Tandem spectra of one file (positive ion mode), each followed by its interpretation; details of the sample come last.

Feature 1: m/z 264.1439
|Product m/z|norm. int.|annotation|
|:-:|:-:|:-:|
|86.096|212|C5H12N+|
|131.058|157||
|182.118|206|C10H16NO2+|
|200.128|999|C10H18NO3+|
|201.132|115||
|218.138|246|C10H20NO4+|
|228.123|842|C11H18NO4+|
|229.126|106||
|246.133|877|C11H20NO5+|
|247.137|111||
Assignment: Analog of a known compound (CC(C)CC(NC(C=O)C(O)C(O)C(O)CO)C(=O)O); mass difference -30.0106, -CH2O. 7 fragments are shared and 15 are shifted. So [M+H]+ of C11H21NO6. The scaffold is a hypothesis. Elutes at 0.4 min.

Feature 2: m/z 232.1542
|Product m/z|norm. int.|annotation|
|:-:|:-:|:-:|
|60.081|99|C3H10N+|
|74.060|99|C3H8NO+|
|85.028|999|C4H5O2+|
|86.032|53||
|173.081|205|C8H13O4+|
|188.074|35||
|208.955|39||
|232.154|374|C11H22NO4+ (precursor)|
Assignment: [M+H]+ of CAR 4:0, C11H21NO4 (rule-based lipid annotation). Elutes at 0.7 min.

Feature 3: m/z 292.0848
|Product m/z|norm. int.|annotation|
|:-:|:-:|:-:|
|88.021|185|C3H6NS+|
|122.027|241|C3H8NO2S+|
|125.060|616|C7H9O2+|
|141.055|306|C7H9O3+|
|153.055|999|C8H9O3+|
|159.028|181|C6H7O5+|
|171.065|139|C8H11O4+|
|203.037|245|C8H11O4S+|
|242.048|164|C10H12NO4S+|
|292.085|121|C11H18NO6S+ (precursor)|
Assignment: Likely formula C11H17NO6S ([M+H]+, ion C11H18NO6S+). Class: Carboxylic acids and derivatives. Confidence 0.97. Elutes at 0.6 min.

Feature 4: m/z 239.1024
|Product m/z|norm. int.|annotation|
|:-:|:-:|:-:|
|84.960|97||
|85.028|342|C4H5O2+|
|127.039|102|C6H7O3+|
|136.076|999|C8H10NO+|
|137.079|99||
|145.049|187|C6H9O4+|
|165.054|457|C9H9O3+|
|182.081|459|C9H12NO3+|
|193.098|341|C10H13N2O2+|
|239.102|76|C11H15N2O4+ (precursor)|
Assignment: Level 4: C11H14N2O4 | [M+H]+. Elutes at 0.5 min.

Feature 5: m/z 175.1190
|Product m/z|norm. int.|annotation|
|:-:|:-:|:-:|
|60.056|797||
|70.065|999|C4H8N+|
|72.081|58|C4H10N+|
|112.087|96|C5H10N3+|
|116.071|681|C5H10NO2+ from *CCCC(N)C(=O)O|
|130.098|270|C5H12N3O+|
|158.082|71||
|158.092|248|C6H12N3O2+|
|159.076|63||
|175.119|942|C6H15N4O2+ (precursor)|
Assignment: C6H14N4O2, seen as [M+H]+. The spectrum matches Arginine, N=C(N)NCCCC(N)C(=O)O (MSI level 2). Belongs to Carboxylic acids and derivatives. Elutes at 0.2 min.

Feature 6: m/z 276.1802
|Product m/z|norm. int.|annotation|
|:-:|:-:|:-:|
|60.081|181|C3H10N+|
|69.070|288|C5H9+|
|85.028|999|C4H5O2+|
|90.977|107||
|115.075|939|C6H11O2+|
|116.079|101||
|138.055|139|C7H8NO2+|
|210.050|384||
|253.880|96||
|276.180|904|C13H26NO5+ (precursor)|
Assignment: acylcarnitine; CAR 6:0;O; C13H25NO5; [M+H]+. Only the carbons, unsaturation and extra oxygens of the chain are known. Elutes at 0.5 min.

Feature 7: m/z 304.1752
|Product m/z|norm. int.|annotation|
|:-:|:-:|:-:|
|60.081|234|C3H10N+|
|85.028|673|C4H5O2+|
|90.977|123||
|97.065|84|C6H9O+|
|115.075|88|C6H11O2+|
|125.060|644|C7H9O2+|
|143.070|301|C7H11O3+|
|227.091|230|C11H15O5+|
|245.102|149|C11H17O6+|
|304.175|999|C14H26NO6+ (precursor)|
Assignment: Lipid: CAR 7:1;O2 (C14H25NO6, [M+H]+). The places of the oxygens and of any double bond are not determined. Elutes at 1.1 min.

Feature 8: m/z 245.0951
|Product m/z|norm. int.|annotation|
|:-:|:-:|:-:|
|70.065|42|C4H8N+|
|72.081|45|C4H10N+|
|88.076|182|C4H10NO+|
|99.092|40||
|113.107|40||
|125.071|39||
|159.113|146|C7H15N2O2+|
|181.097|999|C9H13N2O2+|
|182.100|101||
|245.096|54|C10H17N2O3S+ (precursor)|
Assignment: Likely formula C10H16N2O3S ([M+H]+, ion C10H17N2O3S+). Confidence 0.80. Elutes at 0.5 min.

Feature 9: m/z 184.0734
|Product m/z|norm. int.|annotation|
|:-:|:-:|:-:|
|60.081|114|C3H10N+|
|86.096|549|C5H12N+|
|87.100|32||
|124.047|46||
|125.000|352|C2H6O4P+|
|126.022|62||
|136.076|32||
|137.079|143||
|166.058|64||
|184.073|999|C5H15NO4P+ (precursor)|
Assignment: Ion formula C5H15NO4P+; adduct and structure open. Class: Organonitrogen compounds. Confidence 1.00. Elutes at 0.3 min.

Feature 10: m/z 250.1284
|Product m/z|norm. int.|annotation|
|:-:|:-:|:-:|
|72.081|215|C4H10N+|
|85.028|156|C4H5O2+|
|116.071|123|C5H10NO2+|
|168.102|259|C9H14NO2+|
|186.113|999|C9H16NO3+|
|187.116|101||
|204.123|307|C9H18NO4+|
|214.107|668|C10H16NO4+|
|232.118|888|C10H18NO5+|
|233.121|107||
Assignment: Likely formula C10H19NO6 ([M+H]+, ion C10H20NO6+). Class: Carboxylic acids and derivatives. Confidence 0.99. Elutes at 0.3 min.
Chance of each structure for C10H19NO6 [M+H]+: CC(C)C(NCC1(O)OCC(O)C1O)C(=O)O (in silico): 14%; CC(C)C(NCC(=O)C(O)C(O)CO)C(=O)O: 13%; O=C(O)CCCCNCC1(O)OCC(O)C1O: 4%; something else: 69%

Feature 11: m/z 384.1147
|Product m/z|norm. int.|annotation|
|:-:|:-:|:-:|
|136.062|60|C5H6N5+ protonated adenine|
|162.077|91|C7H8N5+|
|188.057|35|C8H6N5O+|
|192.052|43|C7H6N5O2+|
|206.067|46|C8H8N5O2+|
|234.062|76|C9H8N5O3+|
|252.072|999|C9H10N5O4+ from *n1cnc2c(NC(CC(=O)O)C(=O)O)ncnc21|
|253.077|103||
|384.115|137|C14H18N5O8+ (precursor)|
Assignment: Level 2: S-N6-succinyladenosine | C14H17N5O8 | [M+H]+ | O=C(O)CC(Nc1ncnc2c1ncn2C1OC(CO)C(O)C1O)C(=O)O. (Nucleosides, nucleotides, and analogues > Purine nucleosides). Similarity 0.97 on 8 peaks. Elutes at 0.7 min.

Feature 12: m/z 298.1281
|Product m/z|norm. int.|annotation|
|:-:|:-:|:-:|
|91.054|171|C7H7+|
|120.081|471|C8H10N+|
|131.058|204||
|132.081|263|C9H10N+|
|198.091|174|C13H12NO+|
|216.102|203|C13H14NO2+|
|234.112|961|C13H16NO3+|
|262.107|969|C14H16NO4+|
|263.111|185||
|280.118|999|C14H18NO5+|
Assignment: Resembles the [M+H]+ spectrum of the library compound (O=CC(NC(Cc1ccccc1)C(=O)O)C(O)C(O)C(O)CO, m/z 328.1391); the precursor differs by -CH2O. 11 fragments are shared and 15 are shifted. Formula C14H19NO6, [M+H]+. The link is tentative. Elutes at 0.5 min.

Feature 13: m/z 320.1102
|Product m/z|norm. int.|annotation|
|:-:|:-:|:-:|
|113.021|59|C3H6NaO3+|
|143.032|52|C4H8NaO4+|
|171.050|121||
|188.054|64|C7H10NO5+|
|188.069|126|C9H11NNaO2+|
|230.079|367|C11H13NNaO3+|
|247.961|50||
|260.089|72|C12H15NNaO4+|
|302.100|99|C14H17NNaO5+|
|320.110|999|C14H19NNaO6+ (precursor)|
Assignment: Ion formula C14H19NNaO6+; adduct and structure open. Confidence 0.97. Elutes at 0.6 min.

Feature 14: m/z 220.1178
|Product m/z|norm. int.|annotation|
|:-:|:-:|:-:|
|72.045|80|C3H6NO+|
|85.065|70|C5H9O+|
|90.055|999|C3H8NO2+|
|98.024|87|C4H4NO2+|
|103.075|70|C5H11O2+ from *C(O)C(C)(C)CO|
|116.034|145|C4H6NO3+ from *C(=O)NCCC(=O)O|
|124.076|105|C7H10NO+|
|184.097|234|C9H14NO3+|
|202.107|320|C9H16NO4+|
|220.118|370|C9H18NO5+ (precursor)|
Assignment: Neutral formula C9H17NO5 ([M+H]+); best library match pantothenic acid, SMILES CC(C)(CO)C(O)C(=O)NCCC(=O)O. Belongs to Organooxygen compounds. Elutes at 0.6 min.

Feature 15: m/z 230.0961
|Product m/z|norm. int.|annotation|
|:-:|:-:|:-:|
|60.081|407|C3H10N+|
|70.065|441|C4H8N+|
|106.050|251||
|113.964|187|C3NO2S+|
|127.033|999|C5H7N2S+|
|128.951|140||
|161.961|122||
|186.106|457|C8H16N3S+|
|213.087|121||
|230.096|216|C9H16N3O2S+ (precursor)|
Assignment: Ion formula C9H16N3O2S+; adduct and structure open. Class: Carboxylic acids and derivatives. Confidence 0.98. Elutes at 0.3 min.

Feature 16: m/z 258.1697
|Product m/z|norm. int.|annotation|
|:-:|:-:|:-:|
|58.066|733|C3H8N+|
|81.070|64|C6H9+|
|84.081|40|C5H10N+|
|104.107|60|C5H14NO+|
|123.117|289|C9H15+|
|124.120|39||
|140.143|43|C9H18N+|
|155.165|31||
|216.951|48||
|258.170|999|C13H24NO4+ (precursor)|
Assignment: Likely formula C13H23NO4 ([M+H]+, ion C13H24NO4+). Confidence 0.98. Elutes at 0.9 min.
Chance of each structure for C13H23NO4 [M+H]+: 4-oxo-4-(2,2,6,6-tetramethylpiperidin-4-yl)oxybutanoic acid, CC1(C)CC(OC(=O)CCC(=O)O)CC(C)(C)N1: 39%; COC(=O)CC(=O)OC1CC(C)(C)NC(C)(C)C1: 7%; something else: 54%

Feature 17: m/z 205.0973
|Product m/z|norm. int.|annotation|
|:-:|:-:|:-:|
|118.065|77|C8H8N+|
|132.081|44|C9H10N+|
|144.081|126|C10H10N+|
|146.060|804|C9H8NO+|
|147.063|83||
|159.092|81|C10H11N2+|
|170.060|41|C11H8NO+|
|188.071|999|C11H10NO2+|
|189.074|130||
Assignment: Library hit: Tryptophan; C11H12N2O2; [M+H]+; NC(Cc1c[nH]c2ccccc12)C(=O)O. Could also be O=C(O)CNCc1c[nH]c2ccccc12. (Organoheterocyclic compounds / Indoles and derivatives). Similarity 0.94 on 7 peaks. Elutes at 1.0 min.

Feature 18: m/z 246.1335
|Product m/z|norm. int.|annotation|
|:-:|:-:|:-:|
|85.028|243|C4H5O2+|
|86.096|310|C5H12N+|
|87.031|108||
|131.058|252||
|182.118|332|C10H16NO2+|
|200.128|999|C10H18NO3+|
|201.132|151||
|218.138|162|C10H20NO4+|
|228.123|757|C11H18NO4+|
|246.133|392|C11H20NO5+ (precursor)|
Assignment: Ion formula C11H20NO5+; adduct and structure open. Class: Carboxylic acids and derivatives. Confidence 1.00. Elutes at 0.4 min.

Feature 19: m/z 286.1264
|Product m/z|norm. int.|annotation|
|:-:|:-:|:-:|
|70.065|49|C4H8N+|
|100.076|154|C5H10NO+|
|113.021|46|C3H6NaO3+|
|116.071|44|C5H10NO2+|
|128.071|999|C6H10NO2+|
|129.074|85||
|154.084|82|C6H13NNaO2+|
|171.050|57||
|196.094|182|C8H15NNaO3+|
|286.126|564|C11H21NNaO6+ (precursor)|
Assignment: Ion formula C11H21NNaO6+; adduct and structure open. Confidence 0.91. Elutes at 0.4 min.
Chance of each structure for C11H21NO6 [M+Na]+: CCC(C)C(NCC(=O)C(O)C(O)CO)C(=O)O: 7%; CC(C)CC(NCC(=O)C(O)C(O)CO)C(=O)O: 7%; something else: 86%

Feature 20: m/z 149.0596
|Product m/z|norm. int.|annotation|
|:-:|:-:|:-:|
|56.050|54||
|79.054|358|C6H7+|
|93.070|84|C7H9+|
|103.054|999|C8H7+|
|104.053|52||
|104.057|80||
|107.049|517|C7H7O+|
|110.009|49||
|128.019|112||
|131.049|108|C9H7O+|
Assignment: Likely formula C9H8O2 ([M+H]+, ion C9H9O2+). Confidence 0.98. Elutes at 0.5 min.

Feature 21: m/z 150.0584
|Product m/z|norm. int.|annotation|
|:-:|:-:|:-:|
|56.050|957|C3H6N+|
|61.011|286|C2H5S+|
|74.060|77|C3H8NO+|
|87.026|98|C4H7S+|
|102.055|293|C4H8NO2+|
|104.053|999|C4H10NS+|
|110.009|62||
|128.019|128||
|133.032|765|C5H9O2S+|
|150.058|131|C5H12NO2S+ (precursor)|
Assignment: Neutral formula C5H11NO2S ([M+H]+); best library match Methionine, SMILES CSCCC(N)C(=O)O. Stereochemistry is not determined. (Carboxylic acids and derivatives). Elutes at 0.3 min.

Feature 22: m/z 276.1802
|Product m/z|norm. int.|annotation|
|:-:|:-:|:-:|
|60.081|102|C3H10N+|
|85.028|999|C4H5O2+|
|86.032|89||
|90.977|86||
|103.039|107|C4H7O3+|
|115.075|163|C6H11O2+|
|145.049|73|C6H9O4+|
|191.247|75||
|213.923|145||
|276.180|686|C13H26NO5+ (precursor)|
Assignment: Level 3: CAR 6:0;O | C13H25NO5 | [M+H]+. Only the carbons, unsaturation and extra oxygens of the chain are known. Elutes at 0.9 min.

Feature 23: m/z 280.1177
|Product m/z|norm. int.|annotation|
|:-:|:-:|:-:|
|91.054|201|C7H7+|
|120.081|668|C8H10N+|
|130.065|214|C9H8N+|
|131.058|259||
|132.081|268|C9H10N+|
|156.081|193|C11H10N+|
|198.091|190|C13H12NO+|
|234.112|999|C13H16NO3+|
|262.107|998|C14H16NO4+|
|280.117|450|C14H18NO5+ (precursor)|
Assignment: Ion formula C14H18NO5+; adduct and structure open. Class: Carboxylic acids and derivatives. Confidence 0.99. Elutes at 0.6 min.

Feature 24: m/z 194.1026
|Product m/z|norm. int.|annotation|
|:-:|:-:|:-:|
|86.060|257|C4H8NO+|
|112.076|76|C6H10NO+|
|130.032|64||
|140.071|121|C7H10NO2+|
|158.027|110||
|158.081|999|C7H12NO3+|
|159.084|89||
|176.092|714|C7H14NO4+|
|177.095|68||
|194.103|115|C7H16NO5+ (precursor)|
Assignment: Likely formula C7H15NO5 ([M+H]+, ion C7H16NO5+). Class: Organooxygen compounds. Confidence 0.99. Elutes at 0.3 min.
Chance of each structure for C7H15NO5 [M+H]+: 5-(ethylamino)oxane-2,3,4,6-tetrol, CCNC1C(O)OC(O)C(O)C1O: 5%; 2-(ethylaminooxy)-3,4,5-trihydroxypentanal, CCNOC(C=O)C(O)C(O)CO: 4%; N-Methylglucosamine, CNC(C=O)C(O)C(O)C(O)CO: 3%; something else: 88%

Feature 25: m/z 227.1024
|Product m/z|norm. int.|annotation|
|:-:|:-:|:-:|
|70.065|345|C4H8N+ pyrrolinium (proline/pyrrolidine immonium)|
|84.044|578|C4H6NO+ from *C1CCC(=O)N1|
|85.048|32||
|90.977|55||
|116.071|999|C5H10NO2+|
|117.074|50||
|163.940|40||
|181.097|137|C9H13N2O2+|
|209.092|101|C10H13N2O3+|
|227.102|272|C10H15N2O4+ (precursor)|
Assignment: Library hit: PyroGlu-Pro; C10H14N2O4; [M+H]+; O=C1CCC(C(=O)N2CCCC2C(=O)O)N1. Stereochemistry is not determined. Belongs to Carboxylic acids and derivatives. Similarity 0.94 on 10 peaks. Elutes at 0.6 min.

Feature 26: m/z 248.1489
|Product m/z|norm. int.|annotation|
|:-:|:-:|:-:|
|60.081|136|C3H10N+|
|85.028|999|C4H5O2+|
|86.096|58||
|87.044|49||
|103.039|149|C4H7O3+|
|186.112|50||
|189.076|155|C8H13O5+|
|214.107|46||
|232.118|75||
|248.149|841|C11H22NO5+ (precursor)|
Assignment: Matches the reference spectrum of CAR 4:0;O: C11H21NO5, ion [M+H]+. The places of the oxygens and of any double bond are not determined. (acylcarnitine). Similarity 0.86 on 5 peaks. Elutes at 0.3 min.

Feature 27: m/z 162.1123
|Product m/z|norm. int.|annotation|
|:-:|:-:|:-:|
|60.081|193|C3H10N+|
|61.084|9||
|85.028|55|C4H5O2+|
|102.063|9||
|102.091|63|C5H12NO+|
|103.039|257|C4H7O3+|
|104.042|11||
|162.112|999|C7H16NO3+ (precursor)|
Assignment: Ion formula C7H16NO3+; adduct and structure open. Confidence 1.00. Elutes at 0.3 min.

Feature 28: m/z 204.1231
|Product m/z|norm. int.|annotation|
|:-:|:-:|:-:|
|60.081|287|C3H10N+|
|85.028|999|C4H5O2+|
|86.032|44||
|116.071|36||
|126.055|37||
|138.055|41|C7H8NO2+|
|144.066|35||
|145.050|140|C6H9O4+|
|146.027|44||
|204.123|388|C9H18NO4+ (precursor)|
Assignment: Ion formula C9H18NO4+; adduct and structure open. Class: Carboxylic acids and derivatives. Confidence 1.00. Elutes at 0.3 min.

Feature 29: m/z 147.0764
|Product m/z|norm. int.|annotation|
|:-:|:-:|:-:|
|84.044|999|C4H6NO+|
|84.081|136||
|85.048|32||
|88.076|61||
|101.071|36|C4H9N2O+|
|102.055|182|C4H8NO2+|
|130.050|636|C5H8NO3+|
|130.086|57||
|131.053|31||
Assignment: [M+H]+, C5H10N2O3, C(=N)(O)CCC(N)C(=O)O, Glutamine [level 2] A positional isomer or stereoisomer could give the same spectrum. Belongs to Organic acids and derivatives > Carboxylic acids and derivatives. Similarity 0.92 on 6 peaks. Elutes at 0.3 min.

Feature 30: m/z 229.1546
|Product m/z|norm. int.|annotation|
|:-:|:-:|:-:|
|60.081|44|C3H10N+|
|70.065|107|C4H8N+|
|72.081|18|C4H10N+|
|86.096|21|C5H12N+|
|114.055|19|C5H8NO2+|
|127.032|36||
|141.001|18||
|142.086|92|C7H12NO2+|
|183.113|19|C9H15N2O2+|
|229.154|999|C11H21N2O3+ (precursor)|
Assignment: Ion formula C11H21N2O3+; adduct and structure open. Confidence 0.99. Elutes at 0.4 min.
Chance of each structure for C11H20N2O3 [M]+: Tmap, CC(C(=O)N1CCCC1C(=O)[O-])[N+](C)(C)C: 30%; something else: 70%

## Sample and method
Sample origin: Mus sp.
MS platform: Q Exactive
Run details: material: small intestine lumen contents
Title: Mice GI lumen contents
